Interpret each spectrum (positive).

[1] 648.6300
strong (>30%): 60.0450 [C2H6NO+] 69.0702 [C5H9+] 81.0702 [C6H9+] 83.0858 [C6H11+] 95.0856 [C7H11+] 266.2846 [C18H36N+] 284.2947 [C18H38NO+] 630.6203 [C42H80NO2+ loss of H2O] 631.6227
medium (5-30%): 67.0547 [C5H7+]
Assignment: C42H82NO3+; most likely C42H81NO3 as [M+H]+. No structure assigned. Likely class: Sphingolipids. (p = 0.90). Retention 5.8 min.

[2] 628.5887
strong (>30%): 60.0449 [C2H6NO+] 264.2684 [C18H34N+] 282.2788 [C18H36NO+] 610.5775 [C38H76NO4+ loss of H2O]
medium (5-30%): 59.0497 [C3H7O+] 81.0702 [C6H9+] 83.0857 [C6H11+] 89.0599 300.2896 [C18H38NO2+] 611.5792
Assignment: The ion is C38H78NO5+. (p = 1.00). Retention 5.6 min.

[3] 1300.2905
strong (>30%): 264.2683 [C18H34N+]
medium (5-30%): 252.2683 [C17H34N+] 265.2720 282.2791 [C18H36NO+] 632.6346
weak (<5%): 633.6385
Assignment: The ion is C84H167N2O6+. (p = 0.96). Retention 6.1 min.

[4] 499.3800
strong (>30%): 95.0856 [C7H11+] 175.1483 [C13H19+] 189.1639 [C14H21+] 191.1796 [C14H23+]
medium (5-30%): 81.0702 [C6H9+] 87.0442 [C4H7O2+] 109.1014 [C8H13+] 121.1011 [C9H13+] 125.0598 [C7H9O2+] 435.3278 [C30H43O2+ loss of C2H8O2]
Assignment: Best ion formula, uncertain: C32H51O4+. (p = 0.59). Retention 5.2 min.

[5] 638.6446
strong (>30%): 59.0496 [C3H7O+] 60.0449 [C2H6NO+] 81.0701 [C6H9+] 95.0856 [C7H11+] 266.2841 [C18H36N+] 284.2945 [C18H38NO+] 354.3724 [C23H48NO+] 620.6333 [C41H82NO2+ loss of H2O] 621.6364
medium (5-30%): 67.0547 [C5H7+]
Assignment: C41H84NO3+; most likely C41H83NO3 as [M+H]+. No structure assigned. (p = 0.99). Retention 6.2 min.

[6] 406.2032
strong (>30%): 149.0964
medium (5-30%): 79.0545 81.0701 [C6H9+] 107.0857 [C8H11+] 125.0962 [C8H13O+] 131.0857 150.0998 209.1174 227.1281 269.1384 [C14H21O5+]
Assignment: Formula only (level 4): ion C22H29FNO5+; adduct uncertain. Retention 2.9 min.

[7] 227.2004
strong (>30%): 69.0703 [C5H9+] 83.0858 [C6H11+] 95.0856 [C7H11+] 107.0856 [C8H11+] 109.1013 [C8H13+] 121.1013 [C9H13+] 127.1118 [C8H15O+] 149.1327 [C11H17+ loss of C3H10O2] 151.1483 [C11H19+ loss of C3H8O2] 191.1795 [C14H23+ loss of 2 H2O]
Assignment: C14H27O2+; most likely C14H26O2 as [M+H]+. No structure assigned. (p = 0.92). Retention 3.8 min.

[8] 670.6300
strong (>30%): 59.0497 [C3H7O+] 60.0449 [C2H6NO+] 89.0598 264.2681 [C18H34N+] 282.2787 [C18H36NO+] 652.6254 [C41H82NO4+ loss of H2O]
medium (5-30%): 57.0341 [C3H5O+] 81.0701 [C6H9+] 87.0443 [C4H7O2+] 117.0914 [C6H13O2+]
Assignment: C41H84NO5+; most likely C41H83NO5 as [M+H]+. No structure assigned. Likely class: Sphingolipids. (p = 0.95). Retention 5.8 min.

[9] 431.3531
strong (>30%): 57.0704 [C4H9+] 71.0859 [C5H11+] 81.0701 [C6H9+] 89.0599 95.0856 [C7H11+] 109.1014 [C8H13+] 119.0857 [C9H11+] 135.1171 [C10H15+] 413.3399 [C28H45O2+ loss of H2O] 431.3526 [C28H47O3+ precursor]
Assignment: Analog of Ergosterol peroxide (CC(C)C(C)C=CC(C)C1CCC2C1(C)CCC1C23C=CC2(CC(O)CCC12C)OO3); mass difference +2.0157, +H2. Likely C28H46O3, observed as [M+H]+. Treat the relationship as a lead only. Retention 5.2 min.

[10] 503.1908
strong (>30%): 149.0600 [C9H9O2+]
medium (5-30%): 99.0442 [C5H7O2+] 105.0337 [C7H5O+] 150.0633 193.0862 [C11H13O3+] 319.1541 [C18H23O5+]
weak (<5%): 163.0756 [C10H11O2+]
Assignment: C26H31O10+; most likely C26H30O10 as [M+H]+. No structure assigned. (p = 0.93). Retention 3.9 min.
Structure candidates for C26H30O10 [M+H]+, most likely first: O=C(CCC(=O)OCCOCCOC(=O)c1ccccc1)OCCOCCOC(=O)c1ccccc1 (in silico): 0.22; not listed: 0.78

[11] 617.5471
strong (>30%): 311.2940 [C20H39O2+] 617.5496 [C38H74NaO4+ precursor]
medium (5-30%): 59.0496 [C3H7O+] 312.2971 333.2762 [C20H38NaO2+]
weak (<5%): 57.0339 [C3H5O+] 64.9778 71.0858 [C5H11+] 87.0444 [C4H7O2+] 117.0910 [C6H13O2+]
Assignment: C38H74NaO4+; most likely C38H74O4 as [M+Na]+. No structure assigned. This ion alone may not settle the call. (p = 0.92). Retention 7.4 min.

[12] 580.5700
strong (>30%): 250.2529 [C17H32N+] 264.2685 [C18H34N+]
medium (5-30%): 82.0655 [C5H8N+] 236.2372 [C16H30N+] 251.2563 252.2684 [C17H34N+] 265.2721 278.2846 [C19H36N+] 282.2787 [C18H36NO+] 310.3090 [C20H40NO+]
Assignment: C37H74NO3+; most likely C37H73NO3 as [M+H]+. No structure assigned. (p = 0.99). Retention 6.3 min.

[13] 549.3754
strong (>30%): 201.1121 [C10H17O4+] 549.3768 [C30H54NaO7+ precursor]
medium (5-30%): 57.0705 [C4H9+] 59.0497 [C3H7O+] 71.0859 [C5H11+] 89.0599 101.0600 [C5H9O2+] 115.0753 [C6H11O2+] 133.0865 333.1908
Assignment: C30H54NaO7+; most likely C30H54O7 as [M+Na]+. No structure assigned. This ion alone may not settle the call. (p = 0.93). Retention 5.0 min.

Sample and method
Sample origin: Homo sapiens
Instrument: Q Exactive
Study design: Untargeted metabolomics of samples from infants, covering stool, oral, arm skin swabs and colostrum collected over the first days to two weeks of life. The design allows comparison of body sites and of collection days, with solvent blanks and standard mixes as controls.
Run details: time: day 2; extract: ethanol-water (9:1); method: C18 reverse phase, positive ESI, Q Exactive; material: feces
